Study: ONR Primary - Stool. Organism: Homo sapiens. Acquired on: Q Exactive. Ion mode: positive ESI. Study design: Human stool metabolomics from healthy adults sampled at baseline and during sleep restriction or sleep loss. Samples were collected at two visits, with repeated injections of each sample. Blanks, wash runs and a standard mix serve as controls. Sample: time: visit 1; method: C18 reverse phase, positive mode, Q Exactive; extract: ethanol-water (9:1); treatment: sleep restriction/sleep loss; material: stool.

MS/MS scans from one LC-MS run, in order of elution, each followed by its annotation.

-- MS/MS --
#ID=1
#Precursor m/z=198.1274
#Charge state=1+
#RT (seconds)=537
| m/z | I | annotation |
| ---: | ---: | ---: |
| 74.0965 | 234 |  |
| 91.0541 | 1000 | C7H7+ |
| 115.9644 | 128 |  |
| 181.1004 | 94 | C14H13+ |
| 198.1273 | 94 | C14H16N+ precursor |
Call: Ion formula C14H16N+; adduct and structure open.

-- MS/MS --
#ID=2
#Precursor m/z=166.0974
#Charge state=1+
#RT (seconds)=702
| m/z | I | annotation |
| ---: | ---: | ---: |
| 83.0604 | 50 | C4H7N2+ |
| 84.0444 | 500 | C4H6NO+ |
| 97.1268 | 33 |  |
| 115.9640 | 382 |  |
| 116.9719 | 156 |  |
| 124.0868 | 473 | C6H10N3+ |
| 125.0720 | 106 |  |
| 125.0821 | 186 |  |
| 133.9748 | 89 |  |
| 148.0869 | 152 | C8H10N3+ |
| 149.0708 | 211 | C8H9N2O+ |
| 166.0972 | 1000 | C8H12N3O+ precursor |
Call: Ion formula C8H12N3O+; adduct and structure open.

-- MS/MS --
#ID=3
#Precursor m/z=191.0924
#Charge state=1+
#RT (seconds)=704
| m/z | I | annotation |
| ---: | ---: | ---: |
| 107.0604 | 44 | C6H7N2+ |
| 108.0560 | 38 | C5H6N3+ |
| 109.0399 | 45 | C5H5N2O+ |
| 148.0868 | 69 | C8H10N3+ |
| 149.0819 | 124 | C7H9N4+ |
| 150.0662 | 83 | C7H8N3O+ |
| 173.0819 | 63 | C9H9N4+ |
| 191.0928 | 1000 | C9H11N4O+ precursor |
Call: Ion formula C9H11N4O+; adduct and structure open.
